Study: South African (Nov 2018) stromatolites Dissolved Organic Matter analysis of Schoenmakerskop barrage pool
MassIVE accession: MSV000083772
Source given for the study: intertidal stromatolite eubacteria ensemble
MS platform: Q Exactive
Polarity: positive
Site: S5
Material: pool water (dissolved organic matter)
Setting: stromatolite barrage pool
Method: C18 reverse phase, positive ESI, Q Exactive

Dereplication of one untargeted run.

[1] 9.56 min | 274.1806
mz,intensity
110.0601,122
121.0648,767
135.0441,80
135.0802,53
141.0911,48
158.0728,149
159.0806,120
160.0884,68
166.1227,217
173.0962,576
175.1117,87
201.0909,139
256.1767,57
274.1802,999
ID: Likely formula C17H23NO2 ([M+H]+, ion C17H24NO2+). (p = 0.94).
Possible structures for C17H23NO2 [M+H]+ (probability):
  43% 6-(4-methoxyphenyl)-N-(2-methylpropyl)hexa-2,4-dienamide, COc1ccc(CC=CC=CC(=O)NCC(C)C)cc1
  57% none of these
Peak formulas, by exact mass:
  110.0601 C6H8NO+
  121.0648 C8H9O+
  135.0441 C8H7O2+
  135.0802 C9H11O+
  141.0911 C8H13O2+
  158.0728 C11H10O+•
  159.0806 C11H11O+
  166.1227 C10H16NO+
  173.0962 C12H13O+
  175.1117 C12H15O+
  201.0909 C13H13O2+
  274.1802 C17H24NO2+ precursor

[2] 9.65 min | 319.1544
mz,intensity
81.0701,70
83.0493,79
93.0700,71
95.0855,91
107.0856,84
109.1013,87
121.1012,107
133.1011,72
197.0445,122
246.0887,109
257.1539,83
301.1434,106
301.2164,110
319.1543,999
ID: Ion formula C18H23O5+; adduct and structure open. (p = 0.95).
Peak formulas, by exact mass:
  81.0701 C6H9+
  83.0493 C5H7O+
  93.0700 C7H9+
  95.0855 C7H11+
  107.0856 C8H11+
  109.1013 C8H13+
  197.0445 C9H9O5+
  246.0887 C14H14O4+•
  257.1539 C17H21O2+
  301.1434 C18H21O4+
  319.1543 C18H23O5+ precursor

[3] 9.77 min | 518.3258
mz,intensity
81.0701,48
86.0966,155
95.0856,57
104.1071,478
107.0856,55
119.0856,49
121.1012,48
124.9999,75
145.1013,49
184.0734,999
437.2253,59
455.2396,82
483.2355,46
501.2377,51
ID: [M+H]+ of LPC 18:3, C26H48NO7P (rule-based lipid annotation).
Peak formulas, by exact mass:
  81.0701 C6H9+
  86.0966 C5H12N+
  95.0856 C7H11+
  104.1071 C5H14NO+
  107.0856 C8H11+
  119.0856 C9H11+
  124.9999 C2H6O4P+
  145.1013 C11H13+
  184.0734 C5H15NO4P+

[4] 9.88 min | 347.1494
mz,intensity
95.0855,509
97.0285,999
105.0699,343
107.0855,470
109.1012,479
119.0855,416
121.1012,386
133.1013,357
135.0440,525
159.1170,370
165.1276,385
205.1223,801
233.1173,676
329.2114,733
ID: Likely formula C19H22O6 ([M+H]+, ion C19H23O6+). (p = 0.92).
Possible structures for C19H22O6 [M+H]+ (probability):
  13% Strigol, CC1=CC(OC=C2C(=O)OC3C4=C(CC23)C(O)CCC4(C)C)OC1=O
  4% Alectrol, CC1=CC(OC=C2C(=O)OC3C2C=C2CCCC(C)(C)C23O)OC1=O
  3% Orobanchol, CC1=CC(OC=C2C(=O)OC3C4=C(CCCC4(C)C)C(O)C23)OC1=O
  80% none of these
Peak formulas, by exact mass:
  95.0855 C7H11+
  97.0285 C5H5O2+
  105.0699 C8H9+
  107.0855 C8H11+
  109.1012 C8H13+
  119.0855 C9H11+
  135.0440 C8H7O2+
  159.1170 C12H15+
  165.1276 C11H17O+
  205.1223 C13H17O2+
  233.1173 C14H17O3+

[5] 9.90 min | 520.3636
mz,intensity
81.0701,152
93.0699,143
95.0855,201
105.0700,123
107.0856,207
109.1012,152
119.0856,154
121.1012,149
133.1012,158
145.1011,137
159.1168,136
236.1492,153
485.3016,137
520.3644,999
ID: Ion formula C30H50NO6+; adduct and structure open. (p = 0.97).
Peak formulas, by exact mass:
  81.0701 C6H9+
  93.0699 C7H9+
  95.0855 C7H11+
  105.0700 C8H9+
  107.0856 C8H11+
  109.1012 C8H13+
  119.0856 C9H11+
  145.1011 C11H13+
  159.1168 C12H15+
  236.1492 C10H22NO5+
  520.3644 C30H50NO6+ precursor

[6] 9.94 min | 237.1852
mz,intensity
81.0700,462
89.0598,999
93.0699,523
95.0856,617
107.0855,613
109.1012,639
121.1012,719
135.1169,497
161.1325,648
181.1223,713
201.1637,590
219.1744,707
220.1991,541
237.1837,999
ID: Ion formula C15H25O2+; adduct and structure open. (p = 1.00).
Peak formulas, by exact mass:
  81.0700 C6H9+
  93.0699 C7H9+
  95.0856 C7H11+
  107.0855 C8H11+
  109.1012 C8H13+
  135.1169 C10H15+
  161.1325 C12H17+
  181.1223 C11H17O2+
  201.1637 C15H21+
  219.1744 C15H23O+
  237.1837 C15H25O2+ precursor

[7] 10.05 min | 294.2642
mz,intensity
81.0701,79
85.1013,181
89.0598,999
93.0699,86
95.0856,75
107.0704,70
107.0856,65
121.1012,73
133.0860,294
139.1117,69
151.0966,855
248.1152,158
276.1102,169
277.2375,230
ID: Likely formula C15H32O4 ([M+NH4]+, ion C15H36NO4+). Class: Organooxygen compounds. (p = 0.95).
Possible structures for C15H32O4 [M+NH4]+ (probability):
  45% 2-[2-(2-nonoxyethoxy)ethoxy]ethanol, CCCCCCCCCOCCOCCOCCO
  4% 2-[2-[2-(7-methyloctoxy)ethoxy]ethoxy]ethanol, CC(C)CCCCCCOCCOCCOCCO
  51% none of these
Peak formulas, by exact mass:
  81.0701 C6H9+
  85.1013 C6H13+
  93.0699 C7H9+
  95.0856 C7H11+
  107.0704 C4H11O3+
  107.0856 C8H11+
  139.1117 C9H15O+
  151.0966 C6H15O4+
  277.2375 C15H33O4+

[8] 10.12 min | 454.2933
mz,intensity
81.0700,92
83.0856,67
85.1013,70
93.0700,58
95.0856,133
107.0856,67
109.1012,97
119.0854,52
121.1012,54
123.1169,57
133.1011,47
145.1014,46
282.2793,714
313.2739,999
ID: [M+H]+ of LPE 16:0, C21H44NO7P (rule-based lipid annotation). Branching and the place of the chain on the backbone are not determined.
Peak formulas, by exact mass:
  81.0700 C6H9+
  83.0856 C6H11+
  85.1013 C6H13+
  93.0700 C7H9+
  95.0856 C7H11+
  107.0856 C8H11+
  109.1012 C8H13+
  119.0854 C9H11+
  123.1169 C9H15+
  145.1014 C11H13+
  282.2793 C18H36NO+
  313.2739 C19H37O3+

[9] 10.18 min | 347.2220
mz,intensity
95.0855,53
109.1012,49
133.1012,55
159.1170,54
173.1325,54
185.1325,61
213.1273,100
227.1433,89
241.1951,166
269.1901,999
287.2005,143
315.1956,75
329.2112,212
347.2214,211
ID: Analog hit: 7beta,18-Dihydroxykaurenolide | C=C1CC23CC1CCC2C1(C)CCCC2(CO)C(=O)OC(C21)C3O | [M+H]+ | delta +14.0157 | +CH2. 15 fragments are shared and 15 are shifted. That gives C21H30O4 ([M+H]+). The scaffold is a hypothesis.
Peak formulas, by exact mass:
  95.0855 C7H11+
  109.1012 C8H13+
  159.1170 C12H15+
  173.1325 C13H17+
  185.1325 C14H17+
  213.1273 C15H17O+
  227.1433 C16H19O+
  241.1951 C18H25+
  269.1901 C19H25O+
  287.2005 C19H27O2+
  315.1956 C20H27O3+
  329.2112 C21H29O3+
  347.2214 C21H31O4+ precursor

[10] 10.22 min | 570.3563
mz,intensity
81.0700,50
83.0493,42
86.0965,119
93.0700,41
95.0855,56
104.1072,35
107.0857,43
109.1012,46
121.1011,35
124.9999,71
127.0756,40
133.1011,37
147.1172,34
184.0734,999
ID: lysophosphatidylcholine; LPC 22:5; C30H52NO7P; [M+H]+.
Peak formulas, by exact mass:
  81.0700 C6H9+
  83.0493 C5H7O+
  86.0965 C5H12N+
  93.0700 C7H9+
  95.0855 C7H11+
  107.0857 C8H11+
  109.1012 C8H13+
  124.9999 C2H6O4P+
  127.0756 C7H11O2+
  184.0734 C5H15NO4P+

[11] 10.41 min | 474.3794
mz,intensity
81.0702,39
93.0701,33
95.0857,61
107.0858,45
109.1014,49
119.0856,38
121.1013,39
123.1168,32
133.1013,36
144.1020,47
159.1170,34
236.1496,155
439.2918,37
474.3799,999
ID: Lipid: LDGTS 16:0 (C26H51NO6, [M+H]+). The spectrum gives chain length, not branching or attachment site.
Peak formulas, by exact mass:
  81.0702 C6H9+
  93.0701 C7H9+
  95.0857 C7H11+
  107.0858 C8H11+
  109.1014 C8H13+
  119.0856 C9H11+
  123.1168 C9H15+
  144.1020 C7H14NO2+
  159.1170 C12H15+
  236.1496 C10H22NO5+
  474.3799 C26H52NO6+ precursor

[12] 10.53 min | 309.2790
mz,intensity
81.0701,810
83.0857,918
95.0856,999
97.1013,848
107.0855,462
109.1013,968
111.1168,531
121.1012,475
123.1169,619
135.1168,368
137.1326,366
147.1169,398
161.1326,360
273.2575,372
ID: Ion formula C20H37O2+; adduct and structure open. (p = 1.00).
Peak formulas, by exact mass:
  81.0701 C6H9+
  83.0857 C6H11+
  95.0856 C7H11+
  97.1013 C7H13+
  107.0855 C8H11+
  109.1013 C8H13+
  111.1168 C8H15+
  123.1169 C9H15+
  135.1168 C10H15+
  137.1326 C10H17+
  147.1169 C11H15+
  161.1326 C12H17+
  273.2575 C20H33+

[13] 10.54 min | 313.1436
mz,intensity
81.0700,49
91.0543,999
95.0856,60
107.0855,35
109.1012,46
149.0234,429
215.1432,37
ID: Ion formula C19H21O4+; adduct and structure open. (p = 1.00).
Peak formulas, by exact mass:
  81.0700 C6H9+
  91.0543 C7H7+
  95.0856 C7H11+
  109.1012 C8H13+
  149.0234 C8H5O3+

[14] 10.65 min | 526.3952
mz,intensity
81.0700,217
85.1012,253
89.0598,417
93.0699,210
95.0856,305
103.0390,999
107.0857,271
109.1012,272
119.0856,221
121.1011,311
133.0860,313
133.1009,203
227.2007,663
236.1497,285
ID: Ion formula C26H56NO9+; adduct and structure open. (p = 1.00).
Peak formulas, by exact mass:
  81.0700 C6H9+
  85.1012 C6H13+
  89.0598 C4H9O2+
  93.0699 C7H9+
  95.0856 C7H11+
  103.0390 C4H7O3+
  107.0857 C8H11+
  109.1012 C8H13+
  119.0856 C9H11+
  227.2007 C14H27O2+
  236.1497 C10H22NO5+

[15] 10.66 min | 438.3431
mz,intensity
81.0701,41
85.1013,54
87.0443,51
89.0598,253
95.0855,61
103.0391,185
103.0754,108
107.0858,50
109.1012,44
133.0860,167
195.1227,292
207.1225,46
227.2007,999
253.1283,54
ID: Likely formula C22H44O7 ([M+NH4]+, ion C22H48NO7+). (p = 0.97).
Possible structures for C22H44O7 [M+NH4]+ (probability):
  44% CCCCCCCCCCCC(=O)OCCOCCOCCOCCOCCO
  56% none of these
Peak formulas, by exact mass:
  81.0701 C6H9+
  85.1013 C6H13+
  87.0443 C4H7O2+
  89.0598 C4H9O2+
  95.0855 C7H11+
  103.0391 C4H7O3+
  103.0754 C5H11O2+
  107.0858 C8H11+
  109.1012 C8H13+
  195.1227 C8H19O5+
  207.1225 C9H19O5+
  227.2007 C14H27O2+
  253.1283 C10H21O7+

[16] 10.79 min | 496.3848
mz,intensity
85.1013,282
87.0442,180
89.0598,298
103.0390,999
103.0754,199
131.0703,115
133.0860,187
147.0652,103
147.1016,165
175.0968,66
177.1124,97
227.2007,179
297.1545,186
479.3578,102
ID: Likely formula C25H50O8 ([M+NH4]+, ion C25H54NO8+). (p = 0.99).
Possible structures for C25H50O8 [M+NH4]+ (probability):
  28% CCCCCCCCCCCCCOCCOCCOCCOCCOCCOCC(=O)O
  72% none of these
Peak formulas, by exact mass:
  85.1013 C6H13+
  87.0442 C4H7O2+
  89.0598 C4H9O2+
  103.0390 C4H7O3+
  103.0754 C5H11O2+
  131.0703 C6H11O3+
  147.0652 C6H11O4+
  147.1016 C7H15O3+
  175.0968 C8H15O4+
  177.1124 C8H17O4+
  227.2007 C14H27O2+
  297.1545 C12H25O8+
  479.3578 C25H51O8+

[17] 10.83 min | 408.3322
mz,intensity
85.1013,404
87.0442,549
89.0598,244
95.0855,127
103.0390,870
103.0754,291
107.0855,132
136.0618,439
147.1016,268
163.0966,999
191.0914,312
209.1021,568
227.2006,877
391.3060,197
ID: Likely formula C21H42O6 ([M+NH4]+, ion C21H46NO6+). (p = 0.96).
Possible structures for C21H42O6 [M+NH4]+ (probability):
  14% tridecyl 2-[2-[2-(2-hydroxyethoxy)ethoxy]ethoxy]acetate, CCCCCCCCCCCCCOC(=O)COCCOCCOCCO
  8% 2-[2-[2-(2-tridecoxyethoxy)ethoxy]ethoxy]acetic acid, CCCCCCCCCCCCCOCCOCCOCCOCC(=O)O
  78% none of these
Peak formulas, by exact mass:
  85.1013 C6H13+
  87.0442 C4H7O2+
  95.0855 C7H11+
  103.0390 C4H7O3+
  103.0754 C5H11O2+
  107.0855 C8H11+
  147.1016 C7H15O3+
  163.0966 C7H15O4+
  191.0914 C8H15O5+
  209.1021 C8H17O6+
  391.3060 C21H43O6+

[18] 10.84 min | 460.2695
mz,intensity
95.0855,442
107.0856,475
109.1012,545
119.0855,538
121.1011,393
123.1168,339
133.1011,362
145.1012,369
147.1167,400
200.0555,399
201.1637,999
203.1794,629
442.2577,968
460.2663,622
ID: Ion formula C26H38NO6+; adduct and structure open. (p = 1.00).
Peak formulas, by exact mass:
  95.0855 C7H11+
  107.0856 C8H11+
  109.1012 C8H13+
  119.0855 C9H11+
  123.1168 C9H15+
  145.1012 C11H13+
  147.1167 C11H15+
  200.0555 C8H10NO5+
  201.1637 C15H21+
  203.1794 C15H23+
  442.2577 C26H36NO5+
  460.2663 C26H38NO6+ precursor

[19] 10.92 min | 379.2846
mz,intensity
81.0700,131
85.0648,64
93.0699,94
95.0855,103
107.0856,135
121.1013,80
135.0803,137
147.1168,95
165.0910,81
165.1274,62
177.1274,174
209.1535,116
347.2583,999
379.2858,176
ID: Ion formula C23H39O4+; adduct and structure open. (p = 0.99).
Peak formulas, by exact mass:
  81.0700 C6H9+
  85.0648 C5H9O+
  93.0699 C7H9+
  95.0855 C7H11+
  107.0856 C8H11+
  135.0803 C9H11O+
  147.1168 C11H15+
  165.0910 C10H13O2+
  165.1274 C11H17O+
  177.1274 C12H17O+
  209.1535 C13H21O2+
  347.2583 C22H35O3+
  379.2858 C23H39O4+ precursor

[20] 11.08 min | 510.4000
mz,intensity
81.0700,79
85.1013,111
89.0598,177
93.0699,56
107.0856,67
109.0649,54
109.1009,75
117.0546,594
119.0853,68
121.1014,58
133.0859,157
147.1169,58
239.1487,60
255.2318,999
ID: Likely formula C26H52O8 ([M+NH4]+, ion C26H56NO8+). (p = 0.98).
Possible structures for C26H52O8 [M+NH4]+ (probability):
  10% CCCCCCCCCCCCCC(=O)OCCOCCOCCOCCOCCOCCO
  90% none of these
Peak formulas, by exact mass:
  81.0700 C6H9+
  85.1013 C6H13+
  89.0598 C4H9O2+
  93.0699 C7H9+
  107.0856 C8H11+
  109.0649 C7H9O+
  109.1009 C8H13+
  117.0546 C5H9O3+
  119.0853 C9H11+
  147.1169 C11H15+
  239.1487 C10H23O6+
  255.2318 C16H31O2+

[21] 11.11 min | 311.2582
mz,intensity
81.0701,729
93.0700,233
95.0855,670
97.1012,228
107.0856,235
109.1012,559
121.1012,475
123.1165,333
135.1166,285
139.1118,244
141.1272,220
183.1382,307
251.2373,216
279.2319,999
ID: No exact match. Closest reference: 8-hydroxy-8-(3-octyloxiran-2-yl)octanoic acid, CCCCCCCCC1OC1C(O)CCCCCCC(=O)O ([M+H-H2O]+ 297.2424), shifted by +14.0157 (+CH2). 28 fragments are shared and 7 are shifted. That gives C19H35O3+. Reads as one more CH2 (methylated form or homolog). The formula is firmer than the structure.
Peak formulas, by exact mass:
  81.0701 C6H9+
  93.0700 C7H9+
  95.0855 C7H11+
  97.1012 C7H13+
  107.0856 C8H11+
  109.1012 C8H13+
  123.1165 C9H15+
  135.1166 C10H15+
  139.1118 C9H15O+
  141.1272 C9H17O+
  183.1382 C11H19O2+
  251.2373 C17H31O+
  279.2319 C18H31O2+

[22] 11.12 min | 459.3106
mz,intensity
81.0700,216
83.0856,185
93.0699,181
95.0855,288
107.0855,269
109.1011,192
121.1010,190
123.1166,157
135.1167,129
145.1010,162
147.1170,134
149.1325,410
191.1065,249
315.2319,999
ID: Ion formula C28H43O5+; adduct and structure open. (p = 0.98).
Peak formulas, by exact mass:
  81.0700 C6H9+
  83.0856 C6H11+
  93.0699 C7H9+
  95.0855 C7H11+
  107.0855 C8H11+
  109.1011 C8H13+
  123.1166 C9H15+
  135.1167 C10H15+
  145.1010 C11H13+
  147.1170 C11H15+
  149.1325 C11H17+
  191.1065 C12H15O2+
  315.2319 C21H31O2+

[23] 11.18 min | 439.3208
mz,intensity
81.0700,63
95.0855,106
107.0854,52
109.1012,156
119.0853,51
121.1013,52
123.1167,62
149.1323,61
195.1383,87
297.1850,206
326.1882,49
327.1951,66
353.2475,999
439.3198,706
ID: Ion formula C29H43O3+; adduct and structure open. (p = 0.97).
Peak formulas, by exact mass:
  81.0700 C6H9+
  95.0855 C7H11+
  107.0854 C8H11+
  109.1012 C8H13+
  119.0853 C9H11+
  123.1167 C9H15+
  149.1323 C11H17+
  195.1383 C12H19O2+
  297.1850 C20H25O2+
  327.1951 C21H27O3+
  353.2475 C24H33O2+
  439.3198 C29H43O3+ precursor

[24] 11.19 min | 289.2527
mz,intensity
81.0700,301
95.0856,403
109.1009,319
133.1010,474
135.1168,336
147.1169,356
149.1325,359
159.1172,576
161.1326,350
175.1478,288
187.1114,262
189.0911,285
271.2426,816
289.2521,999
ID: Ion formula C20H33O+; adduct and structure open. (p = 1.00).
Peak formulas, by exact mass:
  81.0700 C6H9+
  95.0856 C7H11+
  109.1009 C8H13+
  135.1168 C10H15+
  147.1169 C11H15+
  149.1325 C11H17+
  159.1172 C12H15+
  161.1326 C12H17+
  175.1478 C13H19+
  271.2426 C20H31+
  289.2521 C20H33O+ precursor

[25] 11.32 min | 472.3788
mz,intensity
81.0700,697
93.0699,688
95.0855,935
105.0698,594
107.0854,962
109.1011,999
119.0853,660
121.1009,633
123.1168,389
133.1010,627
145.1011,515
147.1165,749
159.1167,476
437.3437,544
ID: Likely formula C30H46O3 ([M+NH4]+, ion C30H50NO3+). (p = 0.95).
Peak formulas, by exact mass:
  81.0700 C6H9+
  93.0699 C7H9+
  95.0855 C7H11+
  105.0698 C8H9+
  107.0854 C8H11+
  109.1011 C8H13+
  119.0853 C9H11+
  123.1168 C9H15+
  145.1011 C11H13+
  147.1165 C11H15+
  159.1167 C12H15+

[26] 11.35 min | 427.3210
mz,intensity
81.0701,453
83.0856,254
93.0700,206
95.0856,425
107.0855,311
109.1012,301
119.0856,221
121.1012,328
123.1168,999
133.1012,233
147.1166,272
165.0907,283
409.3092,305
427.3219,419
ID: Ion formula C28H43O3+; adduct and structure open. (p = 0.99).
Peak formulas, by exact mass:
  81.0701 C6H9+
  83.0856 C6H11+
  93.0700 C7H9+
  95.0856 C7H11+
  107.0855 C8H11+
  109.1012 C8H13+
  119.0856 C9H11+
  123.1168 C9H15+
  147.1166 C11H15+
  165.0907 C10H13O2+
  409.3092 C28H41O2+
  427.3219 C28H43O3+ precursor

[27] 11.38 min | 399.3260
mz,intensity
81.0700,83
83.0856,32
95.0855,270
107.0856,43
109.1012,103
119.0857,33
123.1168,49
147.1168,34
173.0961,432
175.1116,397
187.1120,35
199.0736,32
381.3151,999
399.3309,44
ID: Ion formula C27H43O2+; adduct and structure open. (p = 1.00).
Possible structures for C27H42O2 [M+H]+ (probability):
  12% CC(C)CCCC(C)C1CCC2C3=C(CCC21C)C1(C)CCC(O)CC1=CC3=O
  88% none of these
Peak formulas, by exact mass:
  81.0700 C6H9+
  95.0855 C7H11+
  107.0856 C8H11+
  109.1012 C8H13+
  123.1168 C9H15+
  173.0961 C12H13O+
  175.1116 C12H15O+
  381.3151 C27H41O+

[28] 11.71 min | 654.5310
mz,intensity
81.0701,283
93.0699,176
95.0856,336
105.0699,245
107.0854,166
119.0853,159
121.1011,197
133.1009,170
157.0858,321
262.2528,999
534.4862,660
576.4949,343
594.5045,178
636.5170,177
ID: Likely formula C38H71NO7 ([M+H]+, ion C38H72NO7+). (p = 0.95).
Peak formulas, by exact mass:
  81.0701 C6H9+
  93.0699 C7H9+
  95.0856 C7H11+
  105.0699 C8H9+
  107.0854 C8H11+
  119.0853 C9H11+
  157.0858 C8H13O3+
  262.2528 C18H32N+

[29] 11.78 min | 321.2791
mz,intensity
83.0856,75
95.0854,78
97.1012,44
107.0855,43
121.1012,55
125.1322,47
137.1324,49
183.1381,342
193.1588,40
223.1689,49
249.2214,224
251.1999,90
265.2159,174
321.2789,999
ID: Likely formula C21H36O2 ([M+H]+, ion C21H37O2+). (p = 0.80).
Peak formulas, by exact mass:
  83.0856 C6H11+
  95.0854 C7H11+
  97.1012 C7H13+
  107.0855 C8H11+
  125.1322 C9H17+
  137.1324 C10H17+
  183.1381 C11H19O2+
  193.1588 C13H21O+
  223.1689 C14H23O2+
  249.2214 C17H29O+
  251.1999 C16H27O2+
  265.2159 C17H29O2+
  321.2789 C21H37O2+ precursor

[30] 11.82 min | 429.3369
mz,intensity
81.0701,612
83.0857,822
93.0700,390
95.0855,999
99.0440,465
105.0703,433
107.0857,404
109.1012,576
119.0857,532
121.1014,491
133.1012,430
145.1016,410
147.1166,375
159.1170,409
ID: Ion formula C28H45O3+; adduct and structure open. (p = 1.00).
Peak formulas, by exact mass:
  81.0701 C6H9+
  83.0857 C6H11+
  93.0700 C7H9+
  95.0855 C7H11+
  99.0440 C5H7O2+
  105.0703 C8H9+
  107.0857 C8H11+
  109.1012 C8H13+
  119.0857 C9H11+
  145.1016 C11H13+
  147.1166 C11H15+
  159.1170 C12H15+

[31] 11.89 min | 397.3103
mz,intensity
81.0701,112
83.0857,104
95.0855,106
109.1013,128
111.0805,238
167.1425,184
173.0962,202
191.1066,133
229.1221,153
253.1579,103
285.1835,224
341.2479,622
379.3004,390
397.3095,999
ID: Best ion formula, uncertain: C27H41O2+. (p = 0.85).
Peak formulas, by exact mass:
  81.0701 C6H9+
  83.0857 C6H11+
  95.0855 C7H11+
  109.1013 C8H13+
  111.0805 C7H11O+
  167.1425 C11H19O+
  173.0962 C12H13O+
  191.1066 C12H15O2+
  229.1221 C15H17O2+
  253.1579 C18H21O+
  341.2479 C23H33O2+
  379.3004 C27H39O+
  397.3095 C27H41O2+ precursor

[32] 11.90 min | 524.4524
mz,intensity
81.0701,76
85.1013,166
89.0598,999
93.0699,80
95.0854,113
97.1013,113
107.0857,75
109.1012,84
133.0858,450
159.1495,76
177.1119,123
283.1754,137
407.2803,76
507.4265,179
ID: Likely formula C28H58O7 ([M+NH4]+, ion C28H62NO7+). (p = 0.96).
Possible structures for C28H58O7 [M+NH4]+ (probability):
  37% CCCCCCCCCCCCCCCCOCCOCCOCCOCCOCCOCCO
  63% none of these
Peak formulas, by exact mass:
  81.0701 C6H9+
  85.1013 C6H13+
  93.0699 C7H9+
  95.0854 C7H11+
  97.1013 C7H13+
  107.0857 C8H11+
  109.1012 C8H13+
  283.1754 C12H27O7+
  507.4265 C28H59O7+

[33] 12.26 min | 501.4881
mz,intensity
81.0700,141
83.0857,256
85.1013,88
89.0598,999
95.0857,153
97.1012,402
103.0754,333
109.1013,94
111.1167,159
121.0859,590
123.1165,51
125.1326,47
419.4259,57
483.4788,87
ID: Ion formula C31H65O4+; adduct and structure open. (p = 0.96).
Peak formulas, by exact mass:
  81.0700 C6H9+
  83.0857 C6H11+
  85.1013 C6H13+
  95.0857 C7H11+
  97.1012 C7H13+
  103.0754 C5H11O2+
  109.1013 C8H13+
  111.1167 C8H15+
  123.1165 C9H15+
  125.1326 C9H17+
  419.4259 C29H55O+
